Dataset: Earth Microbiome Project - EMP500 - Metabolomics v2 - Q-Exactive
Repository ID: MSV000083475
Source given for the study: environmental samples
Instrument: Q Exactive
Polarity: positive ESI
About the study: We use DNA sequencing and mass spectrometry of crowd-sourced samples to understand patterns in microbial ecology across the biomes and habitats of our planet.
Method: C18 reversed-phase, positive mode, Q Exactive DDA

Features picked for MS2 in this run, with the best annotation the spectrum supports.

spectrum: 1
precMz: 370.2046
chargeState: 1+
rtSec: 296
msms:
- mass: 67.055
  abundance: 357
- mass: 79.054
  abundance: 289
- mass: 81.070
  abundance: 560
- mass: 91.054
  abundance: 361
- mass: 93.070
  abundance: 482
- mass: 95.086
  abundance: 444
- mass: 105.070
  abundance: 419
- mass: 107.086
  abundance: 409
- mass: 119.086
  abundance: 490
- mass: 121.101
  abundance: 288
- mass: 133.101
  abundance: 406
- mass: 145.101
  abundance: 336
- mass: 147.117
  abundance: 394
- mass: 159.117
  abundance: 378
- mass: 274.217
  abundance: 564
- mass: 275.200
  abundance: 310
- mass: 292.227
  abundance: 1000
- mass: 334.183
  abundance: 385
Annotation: Ion formula probably C19H32NO4S+.
Annotated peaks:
67.055 C5H7+
79.054 C6H7+
81.070 C6H9+
91.054 C7H7+
93.070 C7H9+
95.086 C7H11+
105.070 C8H9+
107.086 C8H11+
119.086 C9H11+
274.217 C18H28NO+ (CH4O3S lost)
275.200 C18H27O2+ (CH5NO2S lost)
292.227 C18H30NO2+ (CH2O2S lost)
334.183 C19H28NO2S+ (2 H2O lost)

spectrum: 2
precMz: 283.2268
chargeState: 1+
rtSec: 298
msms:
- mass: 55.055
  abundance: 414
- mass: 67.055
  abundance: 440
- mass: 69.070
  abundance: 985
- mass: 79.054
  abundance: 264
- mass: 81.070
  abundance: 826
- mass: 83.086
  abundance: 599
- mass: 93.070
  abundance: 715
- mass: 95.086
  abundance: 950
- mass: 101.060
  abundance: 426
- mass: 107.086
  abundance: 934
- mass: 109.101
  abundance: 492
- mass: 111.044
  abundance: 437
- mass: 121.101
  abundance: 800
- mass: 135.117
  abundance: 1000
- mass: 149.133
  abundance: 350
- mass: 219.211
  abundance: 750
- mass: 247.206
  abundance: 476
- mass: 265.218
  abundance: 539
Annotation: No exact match. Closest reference: FA 18:2;O ([M+H]+ 297.2424), shifted by -14.0157 (-CH2). That gives C17H30O3 ([M+H]+). The formula is firmer than the structure.
Annotated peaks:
55.055 C4H7+
67.055 C5H7+
69.070 C5H9+
79.054 C6H7+
81.070 C6H9+
83.086 C6H11+
93.070 C7H9+
95.086 C7H11+
107.086 C8H11+
109.101 C8H13+
149.133 C11H17+
247.206 C17H27O+ (2 H2O lost)

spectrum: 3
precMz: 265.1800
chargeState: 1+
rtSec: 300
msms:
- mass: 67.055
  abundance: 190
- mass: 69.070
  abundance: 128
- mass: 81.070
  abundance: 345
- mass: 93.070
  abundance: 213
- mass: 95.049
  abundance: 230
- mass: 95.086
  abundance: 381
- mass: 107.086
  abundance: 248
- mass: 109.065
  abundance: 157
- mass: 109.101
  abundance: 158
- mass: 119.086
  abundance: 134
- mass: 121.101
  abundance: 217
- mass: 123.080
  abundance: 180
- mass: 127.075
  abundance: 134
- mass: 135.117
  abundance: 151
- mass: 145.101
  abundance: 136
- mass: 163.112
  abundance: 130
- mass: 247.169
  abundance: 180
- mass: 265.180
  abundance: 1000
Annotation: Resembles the [M+H-H2O]+ spectrum of FA 18:3;O2 (m/z 293.2111); the precursor differs by -C2H4. Ion formula C16H25O3+. The link is tentative.
Annotated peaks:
67.055 C5H7+
69.070 C5H9+
81.070 C6H9+
93.070 C7H9+
95.049 C6H7O+
95.086 C7H11+
107.086 C8H11+
109.065 C7H9O+
109.101 C8H13+
119.086 C9H11+
123.080 C8H11O+
163.112 C11H15O+
247.169 C16H23O2+ (H2O lost)
265.180 precursor

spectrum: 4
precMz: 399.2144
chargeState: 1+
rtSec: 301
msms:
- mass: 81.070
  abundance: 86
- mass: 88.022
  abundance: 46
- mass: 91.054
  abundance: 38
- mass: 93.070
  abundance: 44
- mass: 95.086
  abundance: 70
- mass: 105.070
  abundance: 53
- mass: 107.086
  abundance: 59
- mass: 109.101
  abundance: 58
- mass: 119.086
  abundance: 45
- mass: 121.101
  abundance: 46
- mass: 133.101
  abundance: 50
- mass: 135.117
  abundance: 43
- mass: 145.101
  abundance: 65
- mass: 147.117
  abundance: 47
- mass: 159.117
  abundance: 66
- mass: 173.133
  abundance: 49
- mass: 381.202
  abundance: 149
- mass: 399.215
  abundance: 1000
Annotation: Ion C22H32NaO5+, likely [M+Na]+ of C22H32O5; structure open.
Annotated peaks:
81.070 C6H9+
91.054 C7H7+
93.070 C7H9+
95.086 C7H11+
105.070 C8H9+
107.086 C8H11+
109.101 C8H13+
119.086 C9H11+
173.133 C13H17+
381.202 C22H30NaO4+ (H2O lost)
399.215 precursor

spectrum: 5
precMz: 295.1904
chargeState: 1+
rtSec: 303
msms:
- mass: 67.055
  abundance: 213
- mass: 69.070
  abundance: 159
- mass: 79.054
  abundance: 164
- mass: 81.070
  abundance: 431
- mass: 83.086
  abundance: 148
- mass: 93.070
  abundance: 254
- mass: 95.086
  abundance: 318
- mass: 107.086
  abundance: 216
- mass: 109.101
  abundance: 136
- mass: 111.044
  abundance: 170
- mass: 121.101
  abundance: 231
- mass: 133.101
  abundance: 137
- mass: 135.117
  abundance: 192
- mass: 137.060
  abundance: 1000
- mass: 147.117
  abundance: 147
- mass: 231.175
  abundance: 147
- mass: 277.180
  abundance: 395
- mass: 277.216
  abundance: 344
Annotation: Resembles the [M+H-2H2O]+ spectrum of FA 18:2;O3 (m/z 293.2111); the precursor differs by +O -CH2. Ion formula C17H27O4+. The link is tentative.
Annotated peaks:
67.055 C5H7+
69.070 C5H9+
79.054 C6H7+
81.070 C6H9+
83.086 C6H11+
93.070 C7H9+
95.086 C7H11+
107.086 C8H11+
109.101 C8H13+
111.044 C6H7O2+
137.060 C8H9O2+
231.175 C16H23O+ (CH2O2 + H2O lost)
277.180 C17H25O3+ (H2O lost)

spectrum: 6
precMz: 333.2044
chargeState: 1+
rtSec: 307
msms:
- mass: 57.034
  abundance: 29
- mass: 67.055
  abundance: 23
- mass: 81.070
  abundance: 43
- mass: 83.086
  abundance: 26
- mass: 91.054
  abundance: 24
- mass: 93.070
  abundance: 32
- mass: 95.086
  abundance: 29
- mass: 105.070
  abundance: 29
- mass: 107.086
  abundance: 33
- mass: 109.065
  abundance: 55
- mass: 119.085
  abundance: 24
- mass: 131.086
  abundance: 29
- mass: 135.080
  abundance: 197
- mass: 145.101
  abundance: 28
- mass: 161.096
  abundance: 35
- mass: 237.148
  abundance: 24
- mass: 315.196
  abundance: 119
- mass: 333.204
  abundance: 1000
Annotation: The ion is C18H30NaO4+. This ion alone may not settle the call.
Annotated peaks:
57.034 C3H5O+
67.055 C5H7+
81.070 C6H9+
83.086 C6H11+
91.054 C7H7+
93.070 C7H9+
95.086 C7H11+
105.070 C8H9+
107.086 C8H11+
109.065 C7H9O+
119.085 C9H11+
135.080 C9H11O+
161.096 C11H13O+
237.148 C14H21O3+ (C4H9NaO lost)
333.204 precursor

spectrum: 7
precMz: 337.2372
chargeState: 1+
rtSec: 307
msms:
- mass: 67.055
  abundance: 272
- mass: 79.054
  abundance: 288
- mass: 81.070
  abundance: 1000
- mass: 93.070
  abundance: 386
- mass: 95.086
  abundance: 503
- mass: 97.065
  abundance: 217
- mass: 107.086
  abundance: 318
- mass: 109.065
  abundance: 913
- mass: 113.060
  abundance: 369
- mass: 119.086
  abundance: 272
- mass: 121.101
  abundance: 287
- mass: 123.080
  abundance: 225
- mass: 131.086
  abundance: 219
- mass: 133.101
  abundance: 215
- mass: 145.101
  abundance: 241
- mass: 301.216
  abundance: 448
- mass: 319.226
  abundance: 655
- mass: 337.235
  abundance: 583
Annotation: No annotation.

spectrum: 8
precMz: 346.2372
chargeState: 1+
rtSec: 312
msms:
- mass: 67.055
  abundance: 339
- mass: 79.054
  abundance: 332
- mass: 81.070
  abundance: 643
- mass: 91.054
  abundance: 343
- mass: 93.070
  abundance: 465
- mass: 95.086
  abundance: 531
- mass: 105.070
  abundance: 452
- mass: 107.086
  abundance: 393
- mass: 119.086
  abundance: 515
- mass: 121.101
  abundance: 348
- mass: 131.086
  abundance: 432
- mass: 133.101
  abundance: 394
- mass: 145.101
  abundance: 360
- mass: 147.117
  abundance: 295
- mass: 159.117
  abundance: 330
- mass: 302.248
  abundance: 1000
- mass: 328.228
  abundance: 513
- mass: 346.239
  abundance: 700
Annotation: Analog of Androisoxazole (CC12Cc3conc3CC1CCC1C2CCC2(C)C1CCC2(C)O); mass difference +15.9949, +O. Ion C21H32NO3+, neutral C21H31NO3. The scaffold is a hypothesis.
Annotated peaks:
67.055 C5H7+
79.054 C6H7+
81.070 C6H9+
91.054 C7H7+
93.070 C7H9+
95.086 C7H11+
105.070 C8H9+
107.086 C8H11+
119.086 C9H11+
302.248 C20H32NO+ (CO2 lost)
328.228 C21H30NO2+ (H2O lost)
346.239 precursor

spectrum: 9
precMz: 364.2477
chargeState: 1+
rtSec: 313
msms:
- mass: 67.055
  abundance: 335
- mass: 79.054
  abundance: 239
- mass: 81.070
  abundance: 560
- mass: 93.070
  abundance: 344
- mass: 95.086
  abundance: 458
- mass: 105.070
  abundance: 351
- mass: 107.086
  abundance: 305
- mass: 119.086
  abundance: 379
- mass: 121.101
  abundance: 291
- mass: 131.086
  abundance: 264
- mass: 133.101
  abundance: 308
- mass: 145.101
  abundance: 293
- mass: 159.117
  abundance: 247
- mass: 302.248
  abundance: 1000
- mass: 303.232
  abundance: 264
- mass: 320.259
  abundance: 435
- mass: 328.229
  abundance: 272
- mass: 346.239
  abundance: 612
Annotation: The ion is C21H34NO4+.
Annotated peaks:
67.055 C5H7+
79.054 C6H7+
81.070 C6H9+
93.070 C7H9+
95.086 C7H11+
105.070 C8H9+
107.086 C8H11+
119.086 C9H11+
302.248 C20H32NO+ (CH2O3 lost)
303.232 C20H31O2+ (CH3NO2 lost)
320.259 C20H34NO2+ (CO2 lost)
346.239 C21H32NO3+ (H2O lost)

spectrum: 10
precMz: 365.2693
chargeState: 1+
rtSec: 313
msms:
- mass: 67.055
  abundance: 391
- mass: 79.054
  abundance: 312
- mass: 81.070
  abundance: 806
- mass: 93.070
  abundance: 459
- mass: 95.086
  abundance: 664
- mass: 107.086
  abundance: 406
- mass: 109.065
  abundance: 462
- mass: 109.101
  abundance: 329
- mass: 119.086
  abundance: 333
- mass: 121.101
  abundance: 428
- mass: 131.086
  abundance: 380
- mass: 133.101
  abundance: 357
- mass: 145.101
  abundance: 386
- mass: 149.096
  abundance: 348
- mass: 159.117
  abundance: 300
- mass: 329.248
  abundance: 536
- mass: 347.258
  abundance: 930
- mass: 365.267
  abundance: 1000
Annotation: Level 3: related to the [M+H]+ ion of Muronic acid, C=C1C(=O)OC(CCCCCCCCCCCCCC(C)=O)C1C(=O)O, with +CH2 -O (-1.9793 Da). Ion C22H37O4+, neutral C22H36O4. The formula is firmer than the structure.
Annotated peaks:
67.055 C5H7+
79.054 C6H7+
81.070 C6H9+
93.070 C7H9+
95.086 C7H11+
107.086 C8H11+
109.065 C7H9O+
109.101 C8H13+
119.086 C9H11+
149.096 C10H13O+
329.248 C22H33O2+ (2 H2O lost)
347.258 C22H35O3+ (H2O lost)
365.267 precursor

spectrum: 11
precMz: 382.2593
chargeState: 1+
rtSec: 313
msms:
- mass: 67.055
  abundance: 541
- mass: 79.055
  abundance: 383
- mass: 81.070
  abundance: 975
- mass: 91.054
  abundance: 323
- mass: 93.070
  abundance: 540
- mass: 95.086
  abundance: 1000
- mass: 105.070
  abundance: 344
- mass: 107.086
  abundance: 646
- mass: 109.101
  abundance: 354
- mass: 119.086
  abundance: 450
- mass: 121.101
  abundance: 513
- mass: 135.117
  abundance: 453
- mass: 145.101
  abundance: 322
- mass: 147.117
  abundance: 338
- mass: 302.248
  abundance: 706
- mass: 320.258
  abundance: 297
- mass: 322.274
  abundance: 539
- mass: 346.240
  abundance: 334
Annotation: The ion is C21H36NO5+.
Annotated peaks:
67.055 C5H7+
79.055 C6H7+
81.070 C6H9+
91.054 C7H7+
93.070 C7H9+
95.086 C7H11+
105.070 C8H9+
107.086 C8H11+
109.101 C8H13+
119.086 C9H11+
302.248 C20H32NO+ (CH4O4 lost)
320.258 C20H34NO2+ (CH2O3 lost)

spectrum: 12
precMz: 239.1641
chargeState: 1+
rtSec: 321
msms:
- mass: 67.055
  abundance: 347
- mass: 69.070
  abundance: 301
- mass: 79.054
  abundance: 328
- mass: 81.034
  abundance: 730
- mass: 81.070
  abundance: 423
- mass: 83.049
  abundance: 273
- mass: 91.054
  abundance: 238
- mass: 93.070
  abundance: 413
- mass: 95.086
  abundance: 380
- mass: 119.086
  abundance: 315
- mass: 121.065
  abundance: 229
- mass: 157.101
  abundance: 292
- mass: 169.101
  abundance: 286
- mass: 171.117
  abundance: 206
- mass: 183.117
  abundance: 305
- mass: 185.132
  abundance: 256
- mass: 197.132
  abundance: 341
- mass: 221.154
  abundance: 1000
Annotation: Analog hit: FA 18:2;O3 | [M+H-2H2O]+ | delta -54.0470 | -C4H6. That gives C14H23O3+. The formula is firmer than the structure.
Annotated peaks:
67.055 C5H7+
69.070 C5H9+
79.054 C6H7+
81.034 C5H5O+
81.070 C6H9+
83.049 C5H7O+
91.054 C7H7+
93.070 C7H9+
95.086 C7H11+
119.086 C9H11+
121.065 C8H9O+
171.117 C13H15+ (CH8O3 lost)
185.132 C14H17+ (3 H2O lost)
221.154 C14H21O2+ (H2O lost)

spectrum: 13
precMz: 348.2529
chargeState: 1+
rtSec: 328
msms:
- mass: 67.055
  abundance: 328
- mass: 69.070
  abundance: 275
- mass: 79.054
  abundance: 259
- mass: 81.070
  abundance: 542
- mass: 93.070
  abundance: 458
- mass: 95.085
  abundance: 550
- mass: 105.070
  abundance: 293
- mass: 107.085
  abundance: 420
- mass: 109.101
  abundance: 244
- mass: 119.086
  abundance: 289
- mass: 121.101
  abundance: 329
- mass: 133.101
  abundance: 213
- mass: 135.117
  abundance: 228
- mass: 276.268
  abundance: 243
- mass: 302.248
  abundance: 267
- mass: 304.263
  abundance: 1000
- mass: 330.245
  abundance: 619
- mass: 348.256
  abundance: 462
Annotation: The ion is C21H34NO3+.
Annotated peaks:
67.055 C5H7+
69.070 C5H9+
79.054 C6H7+
81.070 C6H9+
93.070 C7H9+
95.085 C7H11+
105.070 C8H9+
107.085 C8H11+
109.101 C8H13+
119.086 C9H11+
276.268 C19H34N+ (C2O3 lost)
302.248 C20H32NO+ (CH2O2 lost)
304.263 C20H34NO+ (CO2 lost)
348.256 precursor

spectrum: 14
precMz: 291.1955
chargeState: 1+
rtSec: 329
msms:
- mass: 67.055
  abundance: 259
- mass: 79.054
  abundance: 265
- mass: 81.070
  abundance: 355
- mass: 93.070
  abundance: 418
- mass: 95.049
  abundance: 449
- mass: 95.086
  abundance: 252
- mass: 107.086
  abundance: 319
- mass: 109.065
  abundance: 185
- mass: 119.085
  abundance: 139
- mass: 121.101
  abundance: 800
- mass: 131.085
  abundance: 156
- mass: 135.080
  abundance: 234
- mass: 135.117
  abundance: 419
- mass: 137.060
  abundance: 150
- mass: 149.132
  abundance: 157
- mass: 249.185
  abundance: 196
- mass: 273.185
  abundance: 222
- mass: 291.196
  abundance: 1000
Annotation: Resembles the [M+H-H2O]+ spectrum of FA 18:3;O (m/z 277.2162); the precursor differs by +O -H2. Ion formula C18H27O3+. The formula is firmer than the structure.
Annotated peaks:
67.055 C5H7+
79.054 C6H7+
81.070 C6H9+
93.070 C7H9+
95.049 C6H7O+
95.086 C7H11+
107.086 C8H11+
109.065 C7H9O+
119.085 C9H11+
135.080 C9H11O+
137.060 C8H9O2+
149.132 C11H17+
291.196 precursor

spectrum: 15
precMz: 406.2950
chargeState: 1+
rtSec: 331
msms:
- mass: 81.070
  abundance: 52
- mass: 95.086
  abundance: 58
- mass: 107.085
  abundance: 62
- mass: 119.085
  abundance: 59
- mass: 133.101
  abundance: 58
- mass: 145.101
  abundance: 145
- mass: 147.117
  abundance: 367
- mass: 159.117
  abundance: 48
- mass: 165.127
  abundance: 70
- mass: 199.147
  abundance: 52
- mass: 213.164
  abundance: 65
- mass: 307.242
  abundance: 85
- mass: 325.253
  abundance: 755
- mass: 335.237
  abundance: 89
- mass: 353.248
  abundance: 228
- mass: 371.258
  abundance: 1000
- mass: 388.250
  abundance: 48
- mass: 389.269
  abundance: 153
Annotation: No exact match. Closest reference: Dehydrocholic acid, CC(CCC(=O)O)C1CCC2C3C(=O)CC4CC(=O)CCC4(C)C3CC(=O)C12C ([M+NH4]+ 420.2744), shifted by -13.9793 (+H2 -O). Likely C24H36O4, observed as [M+NH4]+. Treat the relationship as a lead only.
Annotated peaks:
95.086 C7H11+
107.085 C8H11+
119.085 C9H11+
307.242 C23H31+ (CH9NO4 lost)
325.253 C23H33O+ (CH7NO3 lost)
335.237 C24H31O+ (H9NO3 lost)
353.248 C24H33O2+ (2 H2O + NH3 lost)
371.258 C24H35O3+ (H2O + NH3 lost)
389.269 C24H37O4+ (NH3 lost)

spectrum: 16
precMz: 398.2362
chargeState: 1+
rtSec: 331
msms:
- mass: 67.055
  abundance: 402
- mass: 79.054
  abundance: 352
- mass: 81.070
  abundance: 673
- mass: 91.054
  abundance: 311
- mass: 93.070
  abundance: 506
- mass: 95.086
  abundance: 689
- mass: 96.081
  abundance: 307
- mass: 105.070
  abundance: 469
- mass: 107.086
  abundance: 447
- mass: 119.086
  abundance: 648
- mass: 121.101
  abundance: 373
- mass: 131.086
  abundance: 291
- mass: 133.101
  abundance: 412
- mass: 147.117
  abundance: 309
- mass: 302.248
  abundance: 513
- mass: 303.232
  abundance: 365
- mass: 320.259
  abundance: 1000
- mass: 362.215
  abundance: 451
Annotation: Level 3: related to the [M+H]+ ion of Dihydrotestosterone, CC12CCC3C(CCC4CC(=O)CCC43C)C1CCC2O, with +C2H5NO2S (+107.0041 Da). Likely C21H35NO4S, observed as [M+H]+. The link is tentative.
Annotated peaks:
67.055 C5H7+
79.054 C6H7+
81.070 C6H9+
91.054 C7H7+
93.070 C7H9+
95.086 C7H11+
105.070 C8H9+
107.086 C8H11+
119.086 C9H11+
362.215 C21H32NO2S+ (2 H2O lost)

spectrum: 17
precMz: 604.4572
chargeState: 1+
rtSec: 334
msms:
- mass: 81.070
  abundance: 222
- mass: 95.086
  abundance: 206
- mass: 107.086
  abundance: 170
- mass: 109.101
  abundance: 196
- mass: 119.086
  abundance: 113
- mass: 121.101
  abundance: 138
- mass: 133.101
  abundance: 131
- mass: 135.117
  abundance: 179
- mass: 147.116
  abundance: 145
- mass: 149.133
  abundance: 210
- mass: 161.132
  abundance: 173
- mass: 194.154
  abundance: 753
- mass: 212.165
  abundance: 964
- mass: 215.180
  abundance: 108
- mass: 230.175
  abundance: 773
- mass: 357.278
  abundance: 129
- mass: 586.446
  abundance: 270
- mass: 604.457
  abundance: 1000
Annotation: Ion formula probably C36H62NO6+.
Annotated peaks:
81.070 C6H9+
95.086 C7H11+
107.086 C8H11+
109.101 C8H13+
119.086 C9H11+
149.133 C11H17+
161.132 C12H17+
194.154 C12H20NO+
212.165 C12H22NO2+
215.180 C16H23+
230.175 C12H24NO3+
357.278 C24H37O2+
586.446 C36H60NO5+ (H2O lost)
604.457 precursor

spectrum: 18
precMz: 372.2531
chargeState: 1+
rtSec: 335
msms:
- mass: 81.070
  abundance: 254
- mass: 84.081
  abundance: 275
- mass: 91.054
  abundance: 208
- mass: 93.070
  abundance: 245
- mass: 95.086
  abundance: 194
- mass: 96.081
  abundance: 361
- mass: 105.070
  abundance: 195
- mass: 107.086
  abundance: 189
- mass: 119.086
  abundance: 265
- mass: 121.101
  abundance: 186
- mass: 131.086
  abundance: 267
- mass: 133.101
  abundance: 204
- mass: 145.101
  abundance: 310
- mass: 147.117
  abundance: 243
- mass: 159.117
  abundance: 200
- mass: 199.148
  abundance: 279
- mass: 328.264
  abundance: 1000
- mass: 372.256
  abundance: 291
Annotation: Ion formula probably C23H34NO3+.
Annotated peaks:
81.070 C6H9+
84.081 C5H10N+
91.054 C7H7+
93.070 C7H9+
95.086 C7H11+
96.081 C6H10N+
105.070 C8H9+
107.086 C8H11+
119.086 C9H11+
199.148 C15H19+
328.264 C22H34NO+ (CO2 lost)
372.256 precursor
Structure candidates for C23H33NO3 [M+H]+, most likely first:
CC(=O)OC1CCC2(C)C(=CCC3C2CCC2(C)C(C(C)=NO)=CCC32)C1 (0.15)
CC(=O)OC1CCC2(C)C(=CCC3C2CCC2(C)C(C(C)N=O)=CCC32)C1 (0.03)
not listed (0.82)

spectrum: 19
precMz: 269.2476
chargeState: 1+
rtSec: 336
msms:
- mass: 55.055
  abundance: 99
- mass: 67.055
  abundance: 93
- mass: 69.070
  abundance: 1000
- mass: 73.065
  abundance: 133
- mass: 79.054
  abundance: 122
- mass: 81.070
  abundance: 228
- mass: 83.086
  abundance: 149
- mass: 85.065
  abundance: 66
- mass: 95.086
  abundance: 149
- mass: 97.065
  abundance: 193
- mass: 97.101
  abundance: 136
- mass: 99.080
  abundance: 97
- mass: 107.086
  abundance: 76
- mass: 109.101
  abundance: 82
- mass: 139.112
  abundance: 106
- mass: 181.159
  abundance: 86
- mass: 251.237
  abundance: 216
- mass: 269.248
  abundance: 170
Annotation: Level 3: related to the [M+H-H2O]+ ion of 16-hydroxypalmitic acid, O=C(O)CCCCCCCCCCCCCCCO, with +CH2 (+14.0157 Da). Ion formula C17H33O2+. Reads as one more CH2 (methylated form or homolog). The formula is firmer than the structure.
Annotated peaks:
55.055 C4H7+
67.055 C5H7+
69.070 C5H9+
73.065 C4H9O+
79.054 C6H7+
81.070 C6H9+
83.086 C6H11+
85.065 C5H9O+
95.086 C7H11+
97.065 C6H9O+
97.101 C7H13+
99.080 C6H11O+
107.086 C8H11+
109.101 C8H13+
139.112 C9H15O+
181.159 C12H21O+ (C5H12O lost)
251.237 C17H31O+ (H2O lost)
269.248 precursor

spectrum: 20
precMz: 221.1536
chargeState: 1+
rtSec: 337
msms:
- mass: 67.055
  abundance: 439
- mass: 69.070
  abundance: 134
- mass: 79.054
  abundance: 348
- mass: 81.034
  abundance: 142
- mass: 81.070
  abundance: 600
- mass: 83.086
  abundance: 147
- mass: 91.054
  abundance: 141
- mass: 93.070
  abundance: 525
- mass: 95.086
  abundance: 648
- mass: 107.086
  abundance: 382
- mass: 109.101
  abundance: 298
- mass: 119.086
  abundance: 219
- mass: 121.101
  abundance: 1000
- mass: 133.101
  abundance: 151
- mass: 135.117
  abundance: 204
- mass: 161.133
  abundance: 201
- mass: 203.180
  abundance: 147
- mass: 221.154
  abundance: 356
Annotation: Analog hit: FA 18:4 | [M+H]+ | delta -56.0626 | -C4H8. Ion C14H21O2+, neutral C14H20O2. Suggests C4H8 fewer (shorter chain). Treat the relationship as a lead only.
Annotated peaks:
67.055 C5H7+
69.070 C5H9+
79.054 C6H7+
81.034 C5H5O+
81.070 C6H9+
83.086 C6H11+
91.054 C7H7+
93.070 C7H9+
95.086 C7H11+
107.086 C8H11+
109.101 C8H13+
119.086 C9H11+
161.133 C12H17+ (C2H4O2 lost)
221.154 precursor

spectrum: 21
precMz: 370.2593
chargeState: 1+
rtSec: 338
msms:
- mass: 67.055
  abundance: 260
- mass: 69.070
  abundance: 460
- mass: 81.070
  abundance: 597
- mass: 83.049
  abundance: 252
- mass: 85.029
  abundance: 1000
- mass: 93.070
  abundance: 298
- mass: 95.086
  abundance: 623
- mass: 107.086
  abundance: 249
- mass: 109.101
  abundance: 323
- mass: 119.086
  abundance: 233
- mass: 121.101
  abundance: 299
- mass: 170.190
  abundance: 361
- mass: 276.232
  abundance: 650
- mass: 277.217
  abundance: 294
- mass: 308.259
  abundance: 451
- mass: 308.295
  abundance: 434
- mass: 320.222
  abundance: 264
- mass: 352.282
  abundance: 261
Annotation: Lipid: CAR 13:2;O (C20H35NO5, [M+H]+).
Annotated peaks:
67.055 C5H7+
69.070 C5H9+
81.070 C6H9+
83.049 C5H7O+
85.029 C4H5O2+
93.070 C7H9+
95.086 C7H11+
107.086 C8H11+
109.101 C8H13+
119.086 C9H11+
170.190 C11H24N+
276.232 C18H30NO+ (C2H6O4 lost)
277.217 C18H29O2+ (C2H7NO3 lost)
308.259 C19H34NO2+ (CH2O3 lost)
320.222 C19H30NO3+ (CH6O2 lost)

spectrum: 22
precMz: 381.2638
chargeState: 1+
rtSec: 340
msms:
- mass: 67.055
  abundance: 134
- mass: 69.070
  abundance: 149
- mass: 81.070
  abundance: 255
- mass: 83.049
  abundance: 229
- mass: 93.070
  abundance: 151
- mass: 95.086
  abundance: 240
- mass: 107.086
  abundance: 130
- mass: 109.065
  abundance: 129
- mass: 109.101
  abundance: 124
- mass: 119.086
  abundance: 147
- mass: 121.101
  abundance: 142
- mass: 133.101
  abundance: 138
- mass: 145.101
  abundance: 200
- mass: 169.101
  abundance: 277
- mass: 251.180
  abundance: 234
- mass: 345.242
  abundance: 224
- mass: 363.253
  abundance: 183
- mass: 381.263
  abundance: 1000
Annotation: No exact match. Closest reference: FA 18:2;O3 ([M+H-H2O]+ 311.2217), shifted by +70.0419 (+C4H6O). That gives C22H37O5+. The scaffold is a hypothesis.
Annotated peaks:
67.055 C5H7+
69.070 C5H9+
81.070 C6H9+
83.049 C5H7O+
93.070 C7H9+
95.086 C7H11+
107.086 C8H11+
109.065 C7H9O+
109.101 C8H13+
119.086 C9H11+
345.242 C22H33O3+ (2 H2O lost)
363.253 C22H35O4+ (H2O lost)
381.263 precursor

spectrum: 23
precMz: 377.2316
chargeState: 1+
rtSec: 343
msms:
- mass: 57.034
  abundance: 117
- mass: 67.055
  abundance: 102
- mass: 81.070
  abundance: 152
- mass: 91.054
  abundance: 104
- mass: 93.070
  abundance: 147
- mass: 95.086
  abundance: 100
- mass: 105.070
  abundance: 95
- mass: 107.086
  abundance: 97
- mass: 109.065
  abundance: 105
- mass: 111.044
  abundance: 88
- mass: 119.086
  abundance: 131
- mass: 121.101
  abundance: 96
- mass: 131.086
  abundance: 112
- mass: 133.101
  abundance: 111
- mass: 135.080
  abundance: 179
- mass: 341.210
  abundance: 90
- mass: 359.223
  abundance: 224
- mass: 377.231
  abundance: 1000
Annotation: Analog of 5-[5-(acetyloxymethyl)-1,2,4a-trimethyl-7-oxo-3,4,8,8a-tetrahydro-2H-naphthalen-1-yl]-3-methylpentanoic acid (CC(=O)OCC1=CC(=O)CC2C1(C)CCC(C)C2(C)CCC(C)CC(=O)O); mass difference -2.0157, -H2. Ion C22H33O5+, neutral C22H32O5. The formula is firmer than the structure.
Annotated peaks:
67.055 C5H7+
81.070 C6H9+
91.054 C7H7+
93.070 C7H9+
95.086 C7H11+
105.070 C8H9+
107.086 C8H11+
109.065 C7H9O+
119.086 C9H11+
135.080 C9H11O+
377.231 precursor

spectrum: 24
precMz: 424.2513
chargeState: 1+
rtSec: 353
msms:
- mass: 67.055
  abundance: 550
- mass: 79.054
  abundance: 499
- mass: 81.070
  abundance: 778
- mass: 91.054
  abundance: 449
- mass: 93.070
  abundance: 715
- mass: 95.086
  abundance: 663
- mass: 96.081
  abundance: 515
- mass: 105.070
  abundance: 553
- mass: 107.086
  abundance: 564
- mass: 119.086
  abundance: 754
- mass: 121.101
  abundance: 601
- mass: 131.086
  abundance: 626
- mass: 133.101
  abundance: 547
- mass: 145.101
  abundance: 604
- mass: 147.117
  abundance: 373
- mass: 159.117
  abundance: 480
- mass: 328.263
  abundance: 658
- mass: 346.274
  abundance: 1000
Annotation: Ion formula probably C23H38NO4S+.
Annotated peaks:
67.055 C5H7+
79.054 C6H7+
81.070 C6H9+
91.054 C7H7+
93.070 C7H9+
95.086 C7H11+
96.081 C6H10N+
105.070 C8H9+
107.086 C8H11+
119.086 C9H11+
328.263 C22H34NO+ (CH4O3S lost)
346.274 C22H36NO2+ (CH2O2S lost)

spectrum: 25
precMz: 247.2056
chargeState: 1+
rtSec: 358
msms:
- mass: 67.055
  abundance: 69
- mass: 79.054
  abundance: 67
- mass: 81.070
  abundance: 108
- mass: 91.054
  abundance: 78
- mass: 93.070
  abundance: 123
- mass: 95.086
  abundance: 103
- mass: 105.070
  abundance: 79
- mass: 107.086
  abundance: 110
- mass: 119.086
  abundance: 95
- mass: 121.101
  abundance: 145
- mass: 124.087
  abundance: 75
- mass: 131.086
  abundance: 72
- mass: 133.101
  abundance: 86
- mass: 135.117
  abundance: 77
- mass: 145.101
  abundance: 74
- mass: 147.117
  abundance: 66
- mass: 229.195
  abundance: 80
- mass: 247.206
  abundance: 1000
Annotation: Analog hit: FA 18:4;O | [M+H-H2O]+ | delta -27.9949 | -CO. That gives C17H27O+. The scaffold is a hypothesis.
Annotated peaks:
67.055 C5H7+
79.054 C6H7+
81.070 C6H9+
91.054 C7H7+
93.070 C7H9+
95.086 C7H11+
105.070 C8H9+
107.086 C8H11+
119.086 C9H11+
229.195 C17H25+ (H2O lost)
247.206 precursor

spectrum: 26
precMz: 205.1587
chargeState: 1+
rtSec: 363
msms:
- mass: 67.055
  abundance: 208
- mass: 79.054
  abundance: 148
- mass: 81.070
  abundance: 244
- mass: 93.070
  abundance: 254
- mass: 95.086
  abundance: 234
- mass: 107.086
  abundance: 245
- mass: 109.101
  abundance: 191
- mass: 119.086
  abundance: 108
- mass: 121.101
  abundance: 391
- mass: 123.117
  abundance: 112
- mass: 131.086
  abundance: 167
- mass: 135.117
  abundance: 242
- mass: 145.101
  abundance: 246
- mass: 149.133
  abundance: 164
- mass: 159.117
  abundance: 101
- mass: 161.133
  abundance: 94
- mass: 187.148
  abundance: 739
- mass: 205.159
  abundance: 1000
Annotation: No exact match. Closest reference: FA 18:3 ([M+H-H2O]+ 261.2213), shifted by -56.0626 (-C4H8). Ion formula C14H21O+. The scaffold is a hypothesis.
Annotated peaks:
67.055 C5H7+
79.054 C6H7+
81.070 C6H9+
93.070 C7H9+
95.086 C7H11+
107.086 C8H11+ (C6H10O lost)
109.101 C8H13+ (C6H8O lost)
119.086 C9H11+ (C5H10O lost)
123.117 C9H15+ (C5H6O lost)
149.133 C11H17+ (C3H4O lost)
161.133 C12H17+ (C2H4O lost)
187.148 C14H19+ (H2O lost)
205.159 precursor

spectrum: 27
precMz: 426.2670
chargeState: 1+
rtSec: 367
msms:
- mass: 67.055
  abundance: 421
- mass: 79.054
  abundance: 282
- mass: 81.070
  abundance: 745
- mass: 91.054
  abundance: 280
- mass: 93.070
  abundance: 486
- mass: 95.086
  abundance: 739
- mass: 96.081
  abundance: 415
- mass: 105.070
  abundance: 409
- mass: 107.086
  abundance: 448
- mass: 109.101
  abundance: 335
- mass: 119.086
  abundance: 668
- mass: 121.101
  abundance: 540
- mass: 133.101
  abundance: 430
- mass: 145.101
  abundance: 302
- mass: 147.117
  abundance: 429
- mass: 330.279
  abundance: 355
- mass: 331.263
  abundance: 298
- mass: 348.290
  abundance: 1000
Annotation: Ion formula probably C23H40NO4S+.
Annotated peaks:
67.055 C5H7+
79.054 C6H7+
81.070 C6H9+
91.054 C7H7+
93.070 C7H9+
95.086 C7H11+
96.081 C6H10N+
105.070 C8H9+
107.086 C8H11+
109.101 C8H13+
119.086 C9H11+
330.279 C22H36NO+ (CH4O3S lost)
331.263 C22H35O2+ (CH5NO2S lost)
348.290 C22H38NO2+ (CH2O2S lost)

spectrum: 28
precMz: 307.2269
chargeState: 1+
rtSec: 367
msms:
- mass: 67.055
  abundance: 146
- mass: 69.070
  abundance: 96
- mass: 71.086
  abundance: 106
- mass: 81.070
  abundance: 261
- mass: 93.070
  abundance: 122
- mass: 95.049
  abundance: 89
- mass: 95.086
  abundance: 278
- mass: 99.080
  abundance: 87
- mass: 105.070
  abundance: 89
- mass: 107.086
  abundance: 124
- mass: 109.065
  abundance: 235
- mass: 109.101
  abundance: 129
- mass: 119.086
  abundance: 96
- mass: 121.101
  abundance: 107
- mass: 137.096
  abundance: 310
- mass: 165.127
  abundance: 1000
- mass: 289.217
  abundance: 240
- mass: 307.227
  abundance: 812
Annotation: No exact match. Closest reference: FA 18:4 ([M+H]+ 277.2162), shifted by +30.0106 (+CH2O). Formula C19H30O3, [M+H]+. Treat the relationship as a lead only.
Annotated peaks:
67.055 C5H7+
69.070 C5H9+
71.086 C5H11+
81.070 C6H9+
93.070 C7H9+
95.049 C6H7O+
95.086 C7H11+
99.080 C6H11O+
105.070 C8H9+
107.086 C8H11+
109.065 C7H9O+
109.101 C8H13+
119.086 C9H11+
137.096 C9H13O+
165.127 C11H17O+
289.217 C19H29O2+ (H2O lost)
307.227 precursor

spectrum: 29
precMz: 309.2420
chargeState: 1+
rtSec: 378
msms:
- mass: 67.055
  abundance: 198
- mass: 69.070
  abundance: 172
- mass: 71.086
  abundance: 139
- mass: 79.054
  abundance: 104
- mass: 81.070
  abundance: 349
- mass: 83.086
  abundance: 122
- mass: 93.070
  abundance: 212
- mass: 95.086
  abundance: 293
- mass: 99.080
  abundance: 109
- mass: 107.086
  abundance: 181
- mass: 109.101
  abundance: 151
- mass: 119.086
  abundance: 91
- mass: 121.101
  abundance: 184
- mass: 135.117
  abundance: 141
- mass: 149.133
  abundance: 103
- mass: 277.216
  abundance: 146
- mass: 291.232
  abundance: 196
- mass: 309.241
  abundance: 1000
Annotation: Level 3: related to FA 18:2;O, with +C (+12.0000 Da). Likely C19H32O3, observed as [M+H]+. The formula is firmer than the structure.
Annotated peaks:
67.055 C5H7+
69.070 C5H9+
71.086 C5H11+
79.054 C6H7+
81.070 C6H9+
83.086 C6H11+
93.070 C7H9+
95.086 C7H11+
99.080 C6H11O+
107.086 C8H11+
109.101 C8H13+
119.086 C9H11+
149.133 C11H17+
291.232 C19H31O2+ (H2O lost)
309.241 precursor
